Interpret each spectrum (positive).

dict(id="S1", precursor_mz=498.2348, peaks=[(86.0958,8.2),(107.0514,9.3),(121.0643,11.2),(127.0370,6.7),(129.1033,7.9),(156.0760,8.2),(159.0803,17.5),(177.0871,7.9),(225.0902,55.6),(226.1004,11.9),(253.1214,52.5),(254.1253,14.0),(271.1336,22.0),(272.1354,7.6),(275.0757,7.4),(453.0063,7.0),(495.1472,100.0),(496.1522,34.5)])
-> Unknown. RT = 3.4 min

dict(id="S2", z="1+", precursor_mz=627.1554, peaks=[(127.0391,1.8),(137.0594,6.0,"C8H9O2+"),(145.0498,2.6),(165.0543,5.0,"C9H9O3+"),(175.0740,2.4),(179.0490,2.8),(279.1012,2.2),(303.0505,100.0,"C15H11O7+"),(304.0539,17.2),(305.0585,1.7),(308.0930,5.2),(311.1287,4.5,"C19H19O4+"),(317.1026,8.9,"C17H17O6+"),(318.1074,1.9),(323.1265,2.7),(342.1358,3.7),(624.0348,13.9),(625.0327,3.1)])
-> Ion formula C27H31O17+; adduct and structure open. RT = 3.5 min.
Candidates, with the chance of each: 0.17 Delphinidin 3,5-diglucoside, OCC1OC(Oc2cc3c(OC4OC(CO)C(O)C(O)C4O)cc(O)cc3[o+]c2-c2cc(O)c(O)c(O)c2)C(O)C(O)C1O as [M]+; 0.08 q-Gal-glu, O=c1c(OC2OC(CO)C(O)C(O)C2O)c(-c2ccc(O)c(O)c2)oc2cc(OC3OC(CO)C(O)C(O)C3O)cc(O)c12 as [M+H]+; 0.75 not listed

dict(id="S3", z="1+", precursor_mz=182.0817, peaks=[(77.0375,6.0),(91.0539,100.0,"C7H7+ benzyl/tropylium"),(92.0568,7.0),(95.0488,42.6,"C6H7O+ loss of C3H5NO2"),(96.0529,5.1),(105.0451,13.0),(107.0499,26.5,"C7H7O+ hydroxybenzyl"),(109.0640,5.8,"C7H9O+ loss of C2H3NO2"),(117.0585,3.5),(118.0645,8.7,"C8H8N+ loss of CH2O2 + H2O"),(119.0488,68.7,"C8H7O+ loss of CH5NO2"),(120.0539,5.2),(123.0443,60.7,"C7H7O2+ loss of C2H5NO"),(124.0472,4.0),(136.0755,87.4,"C8H10NO+ tyrosine immonium"),(137.0778,5.0),(147.0432,7.4,"C9H7O2+ loss of H2O + NH3"),(165.0562,2.9)])
-> Tyrosine, C9H11NO3, [M+H]+, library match (level 2). SMILES c1cc(CC(N)C(=O)O)ccc1O. RT = 0.4 min

dict(id="S4", z="1+", precursor_mz=291.0868, peaks=[(115.0555,5.9),(119.0500,8.6,"C8H7O+"),(123.0443,63.7,"C7H7O2+"),(124.0441,6.6),(127.0357,5.1),(139.0388,100.0,"C7H7O3+"),(140.0412,8.0),(143.0478,7.4),(147.0428,32.0),(148.0503,5.9),(151.0381,4.4,"C8H7O3+"),(161.0601,20.6,"C10H9O2+"),(162.0639,4.1),(165.0536,7.8),(177.0567,4.1),(179.0709,10.4,"C10H11O3+"),(189.0550,10.1,"C11H9O3+"),(207.0653,9.1,"C11H11O4+ loss of C4H4O2")])
-> [M+H]+ of epicatechin (C15H14O6); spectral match. Oc1cc(O)c2c(c1)OC(c1ccc(O)c(O)c1)C(O)C2. RT = 1.7 min

dict(id="S5", z="1+", precursor_mz=346.1506, peaks=[(85.0284,16.0,"C4H5O2+"),(109.0302,6.9),(116.9862,5.0),(119.0489,6.9,"C8H7O+"),(121.0279,73.9,"C7H5O2+"),(121.0643,7.2,"C8H9O+"),(127.0387,9.6,"C6H7O3+"),(145.0502,9.0,"C6H9O4+"),(149.0599,79.6,"C9H9O2+"),(150.0651,8.5),(163.0390,5.1,"C9H7O3+"),(167.0707,100.0,"C9H11O3+"),(168.0741,9.0),(193.0451,20.0),(202.0464,7.6),(241.0455,5.2),(265.0432,7.4),(283.0479,5.2)])
-> C15H24NO8+; most likely C15H20O8 as [M+NH4]+. No structure assigned. RT = 1.5 min.
Candidates for C15H20O8 [M+NH4]+, with the chance of each: 0.30 O=C(CCOC1OC(CO)C(O)C(O)C1O)c1ccc(O)cc1; 0.70 not listed

dict(id="S6", z="1+", precursor_mz=221.0921, peaks=[(90.0548,4.7,"C3H8NO2+"),(95.0505,4.3),(98.0210,5.0),(103.0564,4.1),(124.0779,13.2),(130.0649,100.0,"C9H8N+ loss of C2H5NO3"),(131.0688,10.6),(132.0444,99.9,"C8H6NO+ loss of C3H7NO2"),(133.0485,16.8),(137.0603,4.9,"C8H9O2+ loss of C3H4N2O"),(146.0606,7.4,"C9H8NO+ loss of C2H5NO2"),(157.0760,37.2,"C10H9N2+ loss of CH2O2 + H2O"),(158.0606,99.3,"C10H8NO+ loss of CH5NO2"),(159.0637,11.7),(175.0862,30.3,"C10H11N2O+ loss of CH2O2"),(176.0728,4.7),(184.0984,6.0),(202.1067,4.7)])
-> C11H13N2O3+; most likely C11H12N2O3 as [M+H]+. No structure assigned. RT = 0.6 min.
Candidates for C11H12N2O3 [M+H]+, with the chance of each: 0.39 Oxindolylalanine, NC(CC1C(=O)Nc2ccccc21)C(=O)O; 0.05 2-amino-3-(3-hydroxyindol-3-yl)propanoic acid, NC(CC1(O)C=Nc2ccccc21)C(=O)O; 0.04 2-(3-amino-2-oxo-3,4-dihydro-1H-quinolin-4-yl)acetic acid, NC1C(=O)Nc2ccccc2C1CC(=O)O; 0.03 NC1CC2(O)C(O)c3ccccc3N2C1=O (in silico); 0.49 not listed

dict(id="S7", z="1+", precursor_mz=591.1687, peaks=[(145.0268,3.7),(185.0424,30.7,"C6H10NaO5+"),(186.0455,2.1),(307.0794,100.0,"C13H16NaO7+"),(308.0826,15.2),(309.0860,2.6)])
-> Ion formula C26H32NaO14+; adduct and structure open. RT = 2.2 min

dict(id="S8", z="1+", precursor_mz=802.1094, peaks=[(127.0375,1.9),(259.0217,1.7),(267.0909,1.1),(277.0352,100.0,"C13H9O7+"),(278.0388,12.0),(279.0374,2.3),(303.0137,26.3),(304.0183,3.6),(321.0240,4.0),(387.0382,1.4),(429.0487,2.3),(447.0603,1.7),(465.0643,3.3),(469.1301,2.0),(483.0681,1.3),(785.0881,1.9)])
-> C34H28NO22+; most likely C34H24O22 as [M+NH4]+. No structure assigned. RT = 1.3 min.
Candidates for C34H24O22 [M+NH4]+, with the chance of each: 0.51 Pedunculagin, O=C1OCC2OC(O)C3OC(=O)c4cc(O)c(O)c(O)c4-c4c(cc(O)c(O)c4O)C(=O)OC3C2OC(=O)c2cc(O)c(O)c(O)c2-c2c1cc(O)c(O)c2O; 0.05 O=C1OCC2OC(O)C3OC(=O)c4cc(O)c(O)c(O)c4-c4c(cc(O)c(O)c4O)C(=O)OC2C3OC(=O)c2cc(O)c(O)c(O)c2-c2c1cc(O)c(O)c2O; 0.05 O=C1OCC2OC3OC(=O)c4cc(O)c(O)c(O)c4-c4c(cc(O)c(O)c4O)C(=O)OC(C3O)C2OC(=O)c2cc(O)c(O)c(O)c2-c2c1cc(O)c(O)c2O; 0.39 not listed

dict(id="S9", z="1+", precursor_mz=521.2018, peaks=[(103.0539,10.0,"C8H7+"),(104.0573,1.3),(105.0699,2.7),(131.0489,100.0,"C9H7O+"),(132.0525,11.3),(133.0637,6.8),(137.0593,5.2,"C8H9O2+"),(147.0455,1.9),(161.0598,23.7,"C10H9O2+"),(162.0630,2.8),(163.0753,27.2,"C10H11O2+"),(164.0793,3.2),(175.0766,1.3),(179.0693,1.4),(187.0748,2.3),(279.1040,1.1),(291.1021,1.5),(311.1290,1.6)])
-> Ion formula C26H33O11+; adduct and structure open. RT = 3.3 min

dict(id="S10", z="1+", precursor_mz=207.0504, peaks=[(68.9969,34.2,"C3HO2+"),(69.9999,1.2),(87.0071,5.5,"C3H3O3+"),(101.0231,56.6,"C4H5O3+"),(102.0264,1.5),(111.0074,100.0,"C5H3O3+ loss of C2H8O4"),(112.0116,4.7),(115.0029,2.6,"C4H3O4+ loss of C3H8O3"),(119.0336,24.3),(125.0222,6.2),(129.0184,33.6,"C5H5O4+ loss of C2H6O3"),(130.0219,1.3),(139.0026,91.3),(140.0063,6.1),(143.0344,41.7,"C6H7O4+ loss of CH2O2 + H2O"),(144.0380,1.8),(153.0179,3.5,"C7H5O4+ loss of 3 H2O"),(157.0131,5.0,"C6H5O5+ loss of CH6O2")])
-> Level 3: related to the [M+H]+ ion of Citric acid, O=C(O)CC(O)(CC(=O)O)C(=O)O, with +CH2 (+14.0157 Da). Likely C7H10O7, observed as [M+H]+. Treat the relationship as a lead only. RT = 0.4 min

dict(id="S11", z="1+", precursor_mz=183.0652, peaks=[(65.0426,4.6),(77.0369,4.6),(79.0548,7.7,"C6H7+"),(91.0542,32.5,"C7H7+ loss of C2H4O4"),(95.0492,20.2,"C6H7O+ loss of C3H4O3"),(105.0444,13.7),(107.0490,26.6,"C7H7O+ loss of C2H4O3"),(111.0445,4.0),(113.0579,3.7),(119.0484,19.2,"C8H7O+ loss of CH2O2 + H2O"),(121.0289,100.0,"C7H5O2+ loss of C2H6O2"),(122.0312,9.0),(123.0429,5.5),(135.0435,28.1,"C8H7O2+ loss of CH4O2"),(136.0444,5.8),(137.0619,5.3),(147.0454,5.5),(181.0637,5.3)])
-> C9H11O4+; most likely C9H10O4 as [M+H]+. No structure assigned. RT = 0.6 min.
Candidates for C9H10O4 [M+H]+, with the chance of each: 0.18 2,3-dihydroxy-1-(4-hydroxyphenyl)propan-1-one, O=C(c1ccc(O)cc1)C(O)CO; 0.10 Hydroxyphenyllactic acid, O=C(O)C(O)Cc1ccc(O)cc1; 0.04 2-Hydroxyethyl salicylate, O=C(OCCO)c1ccccc1O; 0.68 not listed

dict(id="S12", z="1+", precursor_mz=221.0661, peaks=[(68.9976,23.9,"C3HO2+"),(70.0007,1.4),(87.0074,7.1,"C3H3O3+"),(105.0184,2.3),(111.0074,80.4,"C5H3O3+"),(112.0101,4.5),(115.0025,5.1,"C4H3O4+"),(115.0392,12.0,"C5H7O3+"),(129.0181,39.2,"C5H5O4+ loss of C3H8O3"),(130.0217,1.8),(133.0497,21.7,"C5H9O4+ loss of C3H4O3"),(134.0542,1.2),(139.0023,100.0),(140.0055,2.6),(157.0137,8.4,"C6H5O5+ loss of C2H8O2"),(157.0494,25.7,"C7H9O4+ loss of CH2O2 + H2O"),(158.0540,1.7),(185.0435,1.3)])
-> C8H13O7+; most likely C8H12O7 as [M+H]+. No structure assigned. RT = 0.8 min.
Candidates for C8H12O7 [M+H]+, with the chance of each: 0.40 2-(2-ethoxy-2-oxoethyl)-2-hydroxybutanedioic acid, CCOC(=O)CC(O)(CC(=O)O)C(=O)O; 0.04 Citronensauredimethylester, COC(=O)CC(O)(CC(=O)OC)C(=O)O; 0.03 3-ethoxycarbonyl-3-hydroxypentanedioic acid, CCOC(=O)C(O)(CC(=O)O)CC(=O)O; 0.53 not listed

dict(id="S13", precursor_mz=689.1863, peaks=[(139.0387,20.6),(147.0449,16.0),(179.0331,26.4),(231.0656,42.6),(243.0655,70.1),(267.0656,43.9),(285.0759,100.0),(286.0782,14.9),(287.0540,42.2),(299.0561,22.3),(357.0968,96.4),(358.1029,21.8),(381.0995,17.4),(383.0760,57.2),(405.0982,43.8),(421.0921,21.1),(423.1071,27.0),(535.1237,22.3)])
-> No confident match or formula. RT = 3.6 min

dict(id="S14", z="1+", precursor_mz=267.0869, peaks=[(69.0346,3.3),(71.0126,1.1),(71.0494,1.8),(77.0381,2.3),(79.0532,3.2),(81.0336,7.3,"C5H5O+"),(82.0352,1.8),(85.0279,11.2,"C4H5O2+"),(95.0487,6.1,"C6H7O+"),(97.0283,100.0,"C5H5O2+"),(98.0328,5.5),(99.0444,5.7,"C5H7O2+"),(105.0336,81.6,"C7H5O+"),(106.0343,2.6),(109.0277,14.3,"C6H5O2+"),(123.0432,6.8,"C7H7O2+"),(127.0394,10.0,"C6H7O3+"),(145.0575,1.9)])
-> Ion formula C13H15O6+; adduct and structure open. RT = 1.6 min

dict(id="S15", z="1+", precursor_mz=238.0926, peaks=[(68.9973,5.1,"C3HO2+"),(87.0080,3.9),(105.0186,1.7),(107.0172,2.1),(111.0073,45.2,"C5H3O3+"),(112.0112,2.2),(115.0035,2.5),(115.0387,12.4,"C5H7O3+"),(120.0073,5.2),(129.0179,39.8,"C5H5O4+"),(133.0497,19.1,"C5H9O4+"),(139.0024,100.0),(140.0055,4.7),(147.0273,1.6),(157.0129,16.2,"C6H5O5+ loss of C2H11NO2"),(157.0498,44.9,"C7H9O4+ loss of CH7NO3"),(158.0537,2.2),(185.0449,5.9,"C8H9O5+ loss of 2 H2O + NH3")])
-> C8H16NO7+; most likely C8H12O7 as [M+NH4]+. No structure assigned. RT = 0.9 min.
Candidates for C8H12O7 [M+NH4]+, with the chance of each: 0.24 2-(2-ethoxy-2-oxoethyl)-2-hydroxybutanedioic acid, CCOC(=O)CC(O)(CC(=O)O)C(=O)O; 0.06 3-ethoxycarbonyl-3-hydroxypentanedioic acid, CCOC(=O)C(O)(CC(=O)O)CC(=O)O; 0.70 not listed

dict(id="S16", z="1+", precursor_mz=301.0926, peaks=[(85.0307,2.2),(95.0495,19.7,"C6H7O+"),(105.0424,1.9),(121.0285,29.3,"C7H5O2+"),(122.0254,1.8),(127.0386,3.0),(139.0390,100.0,"C7H7O3+"),(140.0415,5.3),(141.0529,3.1),(145.0518,2.9),(187.1107,1.6)])
-> C13H17O8+; most likely C13H16O8 as [M+H]+. No structure assigned. RT = 0.8 min.
Candidates for C13H16O8 [M+H]+, with the chance of each: 0.10 Benzoic acid + 1O, O-Hex, O=C(O)c1ccc(OC2OC(CO)C(O)C(O)C2O)cc1; 0.09 1-(4-Hydroxybenzoyl)glucose, O=C(OC1OC(CO)C(O)C(O)C1O)c1ccc(O)cc1; 0.81 not listed

dict(id="S17", z="1+", precursor_mz=257.1391, peaks=[(79.0546,2.1),(95.0493,4.2,"C6H7O+"),(103.0556,5.0),(105.0693,25.4,"C8H9+"),(107.0469,2.4),(115.0536,2.4),(122.0351,6.8),(133.0652,32.3,"C9H9O+"),(135.0435,2.7),(137.0593,100.0,"C8H9O2+"),(138.0621,8.7),(163.0742,3.7),(165.0904,11.2,"C10H13O2+ loss of C3H8O3")])
-> C13H21O5+; most likely C13H20O5 as [M+H]+. No structure assigned. RT = 3.1 min.
Candidates for C13H20O5 [M+H]+, with the chance of each: 0.50 2-[4-(3-Hydroxypropyl)-2-methoxyphenoxy]-1,3-propanediol, COc1cc(CCCO)ccc1OC(CO)CO; 0.50 not listed

dict(id="S18", z="1+", precursor_mz=291.0870, peaks=[(111.0441,2.7,"C6H7O2+"),(119.0483,5.9,"C8H7O+"),(123.0440,59.8,"C7H7O2+"),(124.0470,4.3),(133.0651,2.1,"C9H9O+"),(139.0388,100.0,"C7H7O3+"),(140.0423,7.2),(143.0493,5.5,"C10H7O+"),(147.0442,28.6,"C9H7O2+"),(148.0477,2.8),(151.0390,2.0,"C8H7O3+"),(161.0599,16.8,"C10H9O2+"),(163.0391,3.1,"C9H7O3+"),(165.0550,7.6,"C9H9O3+"),(177.0548,3.1,"C10H9O3+"),(179.0699,7.0,"C10H11O3+"),(189.0546,5.3,"C11H9O3+"),(207.0655,12.8,"C11H11O4+ loss of C4H4O2")])
-> C15H14O6, seen as [M+H]+. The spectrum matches epicatechin, Oc1cc(O)c2c(c1)OC(c1ccc(O)c(O)c1)C(O)C2 (MSI level 2). Alternative with the same formula: 3`,4,4`,5,7-Pentahydroxyflavan (Oc1cc(O)c2c(c1)OC(c1ccc(O)c(O)c1)CC2O). RT = 3.1 min

dict(id="S19", z="1+", precursor_mz=205.0977, peaks=[(91.0543,5.4,"C7H7+"),(115.0539,16.8,"C9H7+ loss of C2H6N2O2"),(117.0593,12.9),(118.0648,91.9,"C8H8N+ loss of C3H5NO2"),(119.0684,7.1),(130.0648,19.7,"C9H8N+ indolylmethyl (quinolinium)"),(132.0805,30.1,"C9H10N+ loss of C2H3NO2"),(142.0652,24.3,"C10H8N+ loss of CH5NO2"),(143.0728,50.0,"C10H9N+•"),(144.0807,46.7,"C10H10N+ loss of CH3NO2"),(145.0834,3.8),(146.0601,100.0,"C9H8NO+ loss of C2H5NO"),(147.0638,6.3),(155.0603,4.9),(159.0920,16.3,"C10H11N2+ tryptophan immonium"),(160.0774,2.8),(170.0604,18.1,"C11H8NO+ loss of H2O + NH3"),(188.0714,15.9,"C11H10NO2+ loss of NH3")])
-> C11H12N2O2, seen as [M+H]+. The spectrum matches Tryptophan, c12ccccc1[nH]cc2CC(N)C(=O)O (MSI level 2). RT = 0.9 min

dict(id="S20", z="1+", precursor_mz=193.0346, peaks=[(68.9975,48.0,"C3HO2+"),(70.0003,1.6),(87.0081,13.7,"C3H3O3+"),(105.0204,1.6),(111.0075,100.0,"C5H3O3+ loss of CH6O4"),(112.0090,3.3),(115.0038,4.9),(129.0187,33.4,"C5H5O4+ loss of CH2O2 + H2O"),(130.0241,1.3),(139.0029,53.8),(140.0048,2.8),(147.0216,1.3),(157.0123,2.9)])
-> [M+H]+, C6H8O7, C(=O)(O)CC(O)(CC(=O)O)C(=O)O, Citric acid [level 2]. RT = 0.3 min

dict(id="S21", z="1+", precursor_mz=613.2709, peaks=[(121.0646,12.1,"C8H9O+"),(157.0863,9.8,"C8H13O3+"),(159.0649,13.5,"C7H11O4+"),(175.1119,10.2,"C12H15O+"),(189.1281,12.0,"C13H17O+"),(193.1229,33.3,"C12H17O2+"),(199.1127,10.3,"C14H15O+"),(207.1380,22.0,"C13H19O2+"),(211.1330,50.1,"C12H19O3+"),(217.1228,82.0,"C14H17O2+"),(218.1264,12.2),(229.1437,22.9,"C12H21O4+"),(235.1333,100.0,"C14H19O3+"),(236.1368,16.3),(253.1436,93.1,"C14H21O4+"),(254.1473,17.3),(271.1539,14.8,"C14H23O5+"),(289.1655,25.8,"C14H25O6+")])
-> Ion formula C26H45O16+; adduct and structure open. RT = 3.6 min

dict(id="S22", z="1+", precursor_mz=539.1611, peaks=[(81.0328,1.7),(85.0290,4.0,"C4H5O2+"),(97.0274,1.7),(99.0454,1.8),(101.0592,3.0),(105.0182,3.6),(109.0282,5.7,"C6H5O2+"),(127.0384,15.9,"C6H7O3+"),(128.0447,1.6),(129.0545,100.0,"C6H9O3+"),(130.0576,7.7),(145.0498,7.4,"C6H9O4+"),(147.0293,3.5),(159.0301,11.4),(189.0406,1.8),(213.0382,1.6),(231.0502,7.0,"C9H11O7+"),(377.1067,3.6)])
-> C21H31O16+; most likely C21H30O16 as [M+H]+. No structure assigned. RT = 2.7 min

dict(id="S23", z="1+", precursor_mz=224.0768, peaks=[(68.9969,5.7,"C3HO2+"),(87.0071,4.3,"C3H3O3+"),(101.0230,59.5,"C4H5O3+"),(102.0266,1.9),(111.0072,30.4,"C5H3O3+"),(112.0102,1.7),(119.0334,25.9,"C4H7O4+"),(120.0078,2.9),(125.0232,2.9),(129.0179,33.3,"C5H5O4+ loss of C2H9NO3"),(130.0207,1.9),(139.0028,50.5),(140.0063,1.8),(143.0337,100.0,"C6H7O4+ loss of CH7NO3"),(144.0372,4.5),(153.0165,2.8),(157.0135,7.0,"C6H5O5+ loss of CH9NO2"),(171.0287,2.8)])
-> C7H14NO7+; most likely C7H10O7 as [M+NH4]+. No structure assigned. RT = 0.5 min.
Candidates for C7H10O7 [M+NH4]+, with the chance of each: 0.11 3-Hydroxy-3-(methoxycarbonyl)pentanedioic acid, COC(=O)C(O)(CC(=O)O)CC(=O)O; 0.08 2-hydroxy-2-(2-methoxy-2-oxoethyl)butanedioic acid, COC(=O)CC(O)(CC(=O)O)C(=O)O; 0.81 not listed

dict(id="S24", z="1+", precursor_mz=220.1183, peaks=[(70.0281,14.7,"C3H4NO+"),(85.0640,8.7,"C5H9O+"),(90.0541,46.5,"C3H8NO2+"),(95.0488,31.8,"C6H7O+"),(96.0809,17.0,"C6H10N+"),(98.0233,56.8,"C4H4NO2+"),(103.0733,7.9),(112.0750,9.0,"C6H10NO+"),(113.0595,12.2,"C6H9O2+"),(116.0338,16.8,"C4H6NO3+"),(124.0758,100.0,"C7H10NO+ loss of C2H8O4"),(130.0652,25.2,"C9H8N+ loss of H10O5"),(132.0443,33.3,"C8H6NO+ loss of CH12O4"),(142.0857,46.1,"C7H12NO2+ loss of C2H6O3"),(158.0594,17.7),(184.0963,24.5,"C9H14NO3+ loss of 2 H2O"),(202.1077,35.4,"C9H16NO4+ loss of H2O"),(220.1166,11.8,"precursor")])
-> [M+H]+ of C9H17NO5: pantothenic acid, CC(C)(CO)C(O)C(=O)NCCC(=O)O. RT = 0.6 min.
Candidates for C9H17NO5 [M+H]+, with the chance of each: 0.93 pantothenic acid, CC(C)(CO)C(O)C(=O)NCCC(=O)O; 0.07 not listed

dict(id="S25", z="1+", precursor_mz=166.0864, peaks=[(77.0388,3.2),(79.0540,2.4,"C6H7+ loss of C3H5NO2"),(91.0540,6.4,"C7H7+ benzyl/tropylium"),(93.0696,5.9,"C7H9+ loss of C2H3NO2"),(95.0495,5.5,"C6H7O+ loss of C3H5NO"),(103.0540,60.0,"C8H7+ loss of CH5NO2"),(104.0577,4.8),(105.0445,11.8),(107.0483,2.1),(118.0653,2.2,"C8H8N+ loss of CH4O2"),(119.0726,2.0),(120.0804,100.0,"C8H10N+ phenylalanine immonium"),(121.0837,7.3)])
-> Neutral formula C9H11NO2 ([M+H]+); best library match Phenylalanine, SMILES OC(=O)C(N)Cc1ccccc1. RT = 0.5 min

dict(id="S26", z="1+", precursor_mz=132.1018, peaks=[(69.0692,16.1,"C5H9+ loss of CH5NO2"),(79.0560,4.4),(86.0965,100.0,"C5H12N+ loss of CH2O2"),(87.0436,21.0,"C4H7O2+ loss of C2H7N"),(87.1010,5.9)])
-> C6H14NO2+; most likely C6H13NO2 as [M+H]+. No structure assigned. RT = 0.4 min.
Candidates for C6H13NO2 [M+H]+, with the chance of each: 0.27 Leucine, CC(C)CC(N)C(=O)O; 0.07 Isoleucine, CCC(C)C(N)C(=O)O; 0.03 Norleucine, CCCCC(N)C(=O)O; 0.63 not listed

dict(id="S27", z="1+", precursor_mz=258.1106, peaks=[(71.0725,2.1),(86.0968,19.2,"C5H12N+"),(97.0286,1.1),(98.9840,16.3,"H4O4P+"),(104.1073,51.9,"C5H14NO+ choline"),(105.1100,3.3),(116.9945,1.4),(124.0394,5.0),(124.9603,1.3),(124.9998,100.0,"C2H6O4P+"),(125.0428,1.1),(126.0024,1.9),(127.0059,1.2),(143.0108,4.2),(166.0618,4.7,"C5H13NO3P+ loss of C3H8O3"),(184.0736,65.8,"C5H15NO4P+ phosphocholine head group"),(185.0738,3.0),(258.1100,6.5,"precursor")])
-> [M+H]+, C8H20NO6P, C[N+](C)(C)CCOP(=O)([O-])OCC(O)CO, Glycero-3-phosphocholine [level 2]. RT = 0.3 min

dict(id="S28", z="1+", precursor_mz=775.2291, peaks=[(85.0277,2.9),(129.0544,5.9,"C6H9O3+"),(137.0231,59.6,"C7H5O3+"),(138.0271,4.4),(145.0497,2.7),(147.0640,4.3),(179.0349,7.1,"C9H7O4+"),(287.0557,25.5,"C15H11O6+"),(288.0592,4.3),(305.0662,100.0,"C15H13O7+"),(306.0695,16.0),(307.0727,2.9),(329.0663,8.7,"C17H13O7+"),(347.0785,3.0),(371.0760,2.7),(431.0980,2.4),(449.1096,5.1,"C21H21O11+"),(467.1203,2.2)])
-> C33H43O21+; most likely C33H42O21 as [M+H]+. No structure assigned. RT = 3.0 min

dict(id="S29", z="1+", precursor_mz=329.1244, peaks=[(73.0292,3.4,"C3H5O2+"),(85.0292,3.9,"C4H5O2+"),(95.0513,2.5),(107.0488,14.8),(121.0285,100.0,"C7H5O2+"),(121.0635,4.2),(122.0319,7.7),(127.0396,4.3),(145.0480,2.4),(149.0596,87.0,"C9H9O2+"),(150.0626,4.1),(159.0816,2.1),(167.0706,89.6,"C9H11O3+"),(168.0709,6.0),(173.0627,4.3),(174.0633,2.1),(203.0719,2.4),(215.0711,4.2)])
-> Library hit: 1-(4-hydroxyphenyl)-3-[(2R,3R,4S,5S,6R)-3,4,5-trihydroxy-6-(hydroxymethyl)oxan-2-yl]oxypropan-1-one; C15H20O8; [M+H]+; O=C(CCOC1OC(CO)C(O)C(O)C1O)c1ccc(O)cc1. Regioisomers cannot be ruled out by MS2. RT = 1.5 min

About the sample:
Source given for the study: food metagenome
Acquired on: maXis
Material: raspberry
Method: dilution 1x
Data set: GFOP - subsets - Qemistree
